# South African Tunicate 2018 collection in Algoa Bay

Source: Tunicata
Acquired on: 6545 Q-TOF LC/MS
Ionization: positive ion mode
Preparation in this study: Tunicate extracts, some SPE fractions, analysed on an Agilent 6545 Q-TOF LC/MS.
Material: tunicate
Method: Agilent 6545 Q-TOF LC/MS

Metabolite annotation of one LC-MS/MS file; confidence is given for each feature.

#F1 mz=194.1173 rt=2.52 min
107.0491(3) C7H7O+ (loss of C4H9NO)
118.0431(2)
135.0438(46) C8H7O2+ (loss of C3H9N)
194.1173(100) precursor
The ion is C11H16NO2+. Confidence 0.99.

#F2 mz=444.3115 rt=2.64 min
122.0965(4) C8H12N+
145.1010(5) C11H13+
192.1381(25) C12H18NO+
270.1851(4) C18H24NO+
288.1953(7) C18H26NO2+
306.2061(11) C18H28NO3+
408.2898(31) C27H38NO2+ (loss of 2 H2O)
426.3012(79) C27H40NO3+ (loss of H2O)
444.3118(100) precursor
The ion is C27H42NO4+. Confidence 0.99.

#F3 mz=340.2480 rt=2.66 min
95.0855(16) C7H11+
184.1693(10) C11H22NO+
278.2477(53) C18H32NO+ (loss of CH2O3)
308.2234(3)
322.2388(3) C19H32NO3+ (loss of H2O)
340.2483(100) precursor
The ion is C19H34NO4+. Confidence 0.99.

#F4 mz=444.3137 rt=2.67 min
192.1382(10) C12H18NO+
288.1946(11) C18H26NO2+
306.2068(9) C18H28NO3+
408.2896(18) C27H38NO2+ (loss of 2 H2O)
426.3004(100) C27H40NO3+ (loss of H2O)
444.3118(63) precursor
The ion is C27H42NO4+. Confidence 0.99.

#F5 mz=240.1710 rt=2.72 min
95.0855(4) C7H11+
114.0660(29) C4H8N3O+
127.1114(9) C8H15O+
128.0817(4) C5H10N3O+
151.1229(4) C9H15N2+ (loss of C3H7NO2)
194.1287(3) C10H16N3O+ (loss of C2H6O)
194.1647(4) C11H20N3+ (loss of CH2O2)
208.1442(7) C11H18N3O+ (loss of CH4O)
222.1600(51) C12H20N3O+ (loss of H2O)
240.1709(100) precursor
Likely formula C12H21N3O2 ([M+H]+, ion C12H22N3O2+). Confidence 0.93.

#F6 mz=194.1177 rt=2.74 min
107.0490(3) C7H7O+ (loss of C4H9NO)
135.0438(47) C8H7O2+ (loss of C3H9N)
194.1172(100) precursor
The ion is C11H16NO2+. Confidence 1.00.

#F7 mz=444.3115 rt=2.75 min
192.1382(6) C12H18NO+
288.1953(11) C18H26NO2+
306.2056(5)
408.2895(11) C27H38NO2+ (loss of 2 H2O)
426.2997(100) C27H40NO3+ (loss of H2O)
444.3105(77) precursor
Level 3: related to the [M+H-H2O]+ ion of 12-Ketolithocholic acid, CC(CCC(=O)O)C1CCC2C3CCC4CC(O)CCC4(C)C3CC(=O)C12C, with +C3H5NO (+71.0371 Da). Ion formula C27H42NO4+. The link is tentative.

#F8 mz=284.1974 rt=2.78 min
114.0661(89) C4H8N3O+
123.0672(8)
139.1110(6) C9H15O+
206.1640(8) C12H20N3+ (loss of C2H6O3)
208.1326(13) C12H18NO2+ (loss of C2H8N2O)
234.1606(8) C13H20N3O+ (loss of CH6O2)
248.1644(14)
252.1705(100) C13H22N3O2+ (loss of CH4O)
267.1580(6)
284.1955(70) precursor
Likely formula C14H25N3O3 ([M+H]+, ion C14H26N3O3+). Confidence 0.92.

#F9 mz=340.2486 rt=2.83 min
114.0912(12) C6H12NO+
140.1067(4) C8H14NO+
194.1536(4) C12H20NO+
278.2475(4) C18H32NO+ (loss of CH2O3)
286.2166(4) C19H28NO+ (loss of 3 H2O)
294.8971(7)
304.2267(40) C19H30NO2+ (loss of 2 H2O)
322.2373(76) C19H32NO3+ (loss of H2O)
340.2480(100) precursor
Likely formula C19H33NO4 ([M+H]+, ion C19H34NO4+). Confidence 0.86.

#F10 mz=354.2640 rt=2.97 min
128.1068(8) C7H14NO+
318.2424(32) C20H32NO2+ (loss of 2 H2O)
336.2528(84) C20H34NO3+ (loss of H2O)
354.2636(100) precursor
Likely formula C20H35NO4 ([M+H]+, ion C20H36NO4+). Confidence 0.84.

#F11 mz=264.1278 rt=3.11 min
196.0648(92) C7H10N5S+ (loss of C5H8)
208.0649(16) C8H10N5S+ (loss of C4H8)
264.1274(100) precursor
Likely formula C12H17N5S ([M+H]+, ion C12H18N5S+). Confidence 0.98.
Possible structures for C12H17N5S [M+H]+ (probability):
  CSc1nc(NCC=C(C)C)c2ncn(C)c2n1 0.50
  CSc1nc(NCC=C(C)C)c2c(ncn2C)n1 0.09
  CSc1nc(NCC=C(C)C)c2n[nH]c(C)c2n1 0.03
  other 0.38

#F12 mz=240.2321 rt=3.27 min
81.0698(5) C6H9+
95.0852(6) C7H11+
100.1121(18) C6H14N+
109.1011(7) C8H13+
135.1164(5)
142.1588(84) C9H20N+ (loss of C6H10O)
149.1325(6)
205.1948(14) C15H25+ (loss of H2O + NH3)
222.2213(52) C15H28N+ (loss of H2O)
240.2318(100) precursor
The ion is C15H30NO+. Confidence 0.95.

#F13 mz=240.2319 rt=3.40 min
81.0699(7) C6H9+
95.0854(15) C7H11+
109.1011(17) C8H13+
123.1166(11) C9H15+
135.1165(10)
149.1323(16)
205.1948(33) C15H25+ (loss of H2O + NH3)
222.2215(100) C15H28N+ (loss of H2O)
240.2319(32) precursor
The ion is C15H30NO+. Confidence 1.00.

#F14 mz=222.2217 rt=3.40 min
81.0700(18) C6H9+
95.0855(48) C7H11+
107.0854(10) C8H11+
109.1011(45) C8H13+
121.1012(11) C9H13+
123.1168(28) C9H15+ (loss of C6H13N)
135.1168(36) C10H15+ (loss of C5H13N)
149.1324(42) C11H17+ (loss of C4H11N)
205.1949(39) C15H25+ (loss of NH3)
222.2215(100) precursor
The ion is C15H28N+. Confidence 1.00. Possibly an in-source product of F13.

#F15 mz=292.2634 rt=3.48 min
84.0808(29) C5H10N+
95.0855(39) C7H11+
107.0854(8) C8H11+
109.1011(5) C8H13+
114.0660(5)
121.1009(6) C9H13+
161.1322(5) C12H17+
163.1479(9) C12H19+
274.2535(5) C19H32N+ (loss of H2O)
292.2632(100) precursor
The ion is C19H34NO+. Confidence 1.00.

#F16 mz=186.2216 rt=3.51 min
84.9597(14)
85.1012(100) C6H13+
99.1168(10) C7H15+ (loss of C5H13N)
135.0077(5)
163.0017(6)
186.2211(18) precursor
The ion is C12H28N+. Confidence 0.99.

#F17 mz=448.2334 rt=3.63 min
83.0491(6) C5H7O+
93.0698(5) C7H9+
107.0856(22) C8H11+
119.0854(100) C9H11+
129.0551(10) C6H9O3+
133.0647(8) C9H9O+
135.0802(57) C9H11O+
151.0753(23) C9H11O2+
279.1222(5) C15H19O5+
448.2381(11)
Likely formula C24H30O7 ([M+NH4]+, ion C24H34NO7+). Confidence 0.77.

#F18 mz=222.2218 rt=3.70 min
81.0700(18) C6H9+
95.0854(27) C7H11+
107.0857(15) C8H11+
109.1011(44) C8H13+
121.1011(16) C9H13+
123.1166(31) C9H15+ (loss of C6H13N)
135.1166(42) C10H15+ (loss of C5H13N)
149.1322(42) C11H17+ (loss of C4H11N)
205.1947(84) C15H25+ (loss of NH3)
222.2215(100) precursor
The ion is C15H28N+. Confidence 1.00.

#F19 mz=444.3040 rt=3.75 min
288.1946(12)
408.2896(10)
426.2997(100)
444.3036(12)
Not annotated.

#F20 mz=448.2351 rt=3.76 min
107.0854(10) C8H11+
117.0698(36) C9H9+
119.0854(100) C9H11+
129.0546(10) C6H9O3+
133.0646(20) C9H9O+
135.0802(60) C9H11O+
151.0753(22) C9H11O2+
251.1428(6) C18H19O+
267.1377(8) C18H19O2+
431.2055(6) C24H31O7+ (loss of NH3)
Likely formula C24H30O7 ([M+NH4]+, ion C24H34NO7+). Confidence 0.74.

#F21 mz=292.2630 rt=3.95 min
81.0699(25) C6H9+
84.0808(15) C5H10N+
95.0854(60) C7H11+
107.0854(13) C8H11+
123.1167(52) C9H15+
140.1432(39) C9H18N+
164.1434(26) C11H18N+
182.1532(12) C11H20NO+
274.2530(59) C19H32N+ (loss of H2O)
292.2629(100) precursor
The ion is C19H34NO+. Confidence 1.00.

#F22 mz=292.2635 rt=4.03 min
84.0809(100) C5H10N+
180.1747(5) C12H22N+
292.2635(29) precursor
Likely formula C19H33NO ([M+H]+, ion C19H34NO+). Confidence 0.76.

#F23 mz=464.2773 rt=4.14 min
81.0699(44) C6H9+
85.0285(17) C4H5O2+
93.0697(9) C7H9+
95.0853(40) C7H11+
105.0698(9) C8H9+
109.1013(17) C8H13+
207.2111(19) C15H27+
323.2577(100) C20H35O3+
432.3134(21)
464.2777(11) precursor
lysophosphatidylethanolamine; LPE 17:2; C22H42NO7P; [M+H]+. Double-bond position and branching are not determined.

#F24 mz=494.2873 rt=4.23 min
81.0700(21) C6H9+
93.0699(13) C7H9+
95.0856(15) C7H11+
110.0272(15)
135.1169(11) C10H15+
153.1274(15) C10H17O+
183.1381(14) C11H19O2+
261.2210(16) C18H29O+
279.2318(26) C18H31O2+
353.2683(100) C21H37O4+
The ion is C23H45NO8P+. Class: Glycerophospholipids. Confidence 0.94.

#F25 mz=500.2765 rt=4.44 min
79.0543(19) C6H7+
81.0700(16) C6H9+
91.0542(21) C7H7+
93.0699(19) C7H9+
95.0855(16) C7H11+
119.0854(16) C9H11+
131.0855(16) C10H11+
359.2576(21) C23H35O3+
360.2613(20)
361.2642(100)
The ion is C25H43NO7P+. Confidence 0.98.

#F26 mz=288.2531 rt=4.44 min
88.0757(50) C4H10NO+
106.0862(100) C4H12NO2+
227.2005(22) C14H27O2+ (loss of C2H7NO)
270.2426(4) C16H32NO2+ (loss of H2O)
288.2525(17) precursor
Lauryl diethanolamide, CCCCCCCCCCCC(=O)N(CCO)CCO or a close isomer (C16H33NO3, [M+H]+). Confidence 0.99.
Possible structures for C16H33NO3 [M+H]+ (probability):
  Lauryl diethanolamide, CCCCCCCCCCCC(=O)N(CCO)CCO 0.16
  other 0.84

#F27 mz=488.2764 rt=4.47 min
79.0543(14) C6H7+
81.0699(15) C6H9+
91.0541(18) C7H7+
93.0697(16) C7H9+
95.0855(14) C7H11+
105.0699(13) C8H9+
119.0854(19) C9H11+
133.1011(16) C10H13+
189.1632(15) C14H21+
347.2578(100) C22H35O3+
LPE 19:4, C24H42NO7P, [M+H]+; lysophosphatidylethanolamine by its class-specific fragments.

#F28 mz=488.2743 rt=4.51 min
79.0544(13) C6H7+
81.0701(13) C6H9+
91.0542(15) C7H7+
93.0700(15) C7H9+
95.0855(13) C7H11+
105.0697(9) C8H9+
107.0853(10) C8H11+
119.0856(10) C9H11+
121.1013(9) C9H13+
347.2579(100) C22H35O3+
The ion is C24H43NO7P+. Confidence 0.99.

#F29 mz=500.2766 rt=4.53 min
79.0543(20) C6H7+
81.0700(19) C6H9+
91.0542(23) C7H7+
93.0698(26) C7H9+
95.0855(21) C7H11+
105.0698(17) C8H9+
117.0697(15) C9H9+
119.0855(17) C9H11+
131.0854(19) C10H11+
359.2580(100) C23H35O3+
LPE 20:5, C25H42NO7P, [M+H]+; lysophosphatidylethanolamine by its class-specific fragments. Double-bond position and branching are not determined.

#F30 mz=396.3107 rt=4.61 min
81.0699(7) C6H9+
85.0285(100) C4H5O2+
95.0856(15) C7H11+
109.1009(7) C8H13+
144.1016(4) C7H14NO2+
184.0729(6)
193.1946(13) C14H25+
396.3109(75) precursor
The ion is C23H42NO4+. Confidence 1.00.

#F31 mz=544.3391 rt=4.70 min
86.0964(13) C5H12N+
104.1069(27) C5H14NO+
124.9997(5) C2H6O4P+
184.0731(100) C5H15NO4P+
544.3410(6) precursor
LPC 20:4, C28H50NO7P, [M+H]+; lysophosphatidylcholine by its class-specific fragments. Double-bond position and branching are not determined.

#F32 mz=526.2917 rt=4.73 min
79.0543(20) C6H7+
81.0701(25) C6H9+
91.0541(18) C7H7+
93.0698(19) C7H9+
95.0853(17) C7H11+
105.0695(15) C8H9+
107.0853(19) C8H11+
131.0854(18) C10H11+
184.0733(24) C5H15NO4P+
385.2739(100) C25H37O3+
The ion is C27H45NO7P+. Confidence 0.99.

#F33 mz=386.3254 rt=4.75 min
85.0284(100) C4H5O2+
95.0856(5) C7H11+
114.0661(5)
145.1013(9) C11H13+
184.0735(16)
327.2531(11) C19H35O4+ (loss of C3H9N)
386.3257(81) precursor
acylcarnitine; CAR 15:0; C22H43NO4; [M+H]+. Branching and the place of the chain on the backbone are not determined.

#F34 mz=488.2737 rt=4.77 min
120.9660(11)
184.0729(5)
195.0024(8) C3H9NaO6P+
325.2730(15) C20H37O3+
427.2217(25) C20H37NaO6P+ (loss of C2H7NO)
445.2321(100) C20H39NaO7P+ (loss of C2H5N)
488.2733(21) precursor
Likely formula C22H44NO7P ([M+Na]+, ion C22H44NNaO7P+). Class: Glycerophospholipids. Confidence 0.98.

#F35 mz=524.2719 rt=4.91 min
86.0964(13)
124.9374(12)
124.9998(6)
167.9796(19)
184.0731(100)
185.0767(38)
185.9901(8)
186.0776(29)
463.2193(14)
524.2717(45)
No confident match or formula.

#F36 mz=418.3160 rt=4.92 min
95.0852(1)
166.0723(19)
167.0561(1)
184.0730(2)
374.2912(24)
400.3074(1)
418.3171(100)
Not annotated.

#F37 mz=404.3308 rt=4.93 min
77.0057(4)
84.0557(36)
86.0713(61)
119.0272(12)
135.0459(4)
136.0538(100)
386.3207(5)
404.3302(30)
No confident match or formula.

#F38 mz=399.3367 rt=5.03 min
160.0756(15) C10H10NO+
186.0911(6) C12H12NO+
370.3104(18) C25H40NO+ (loss of CH3N)
382.3102(100) C26H40NO+ (loss of NH3)
Likely formula C26H42N2O ([M+H]+, ion C26H43N2O+). Confidence 0.82.
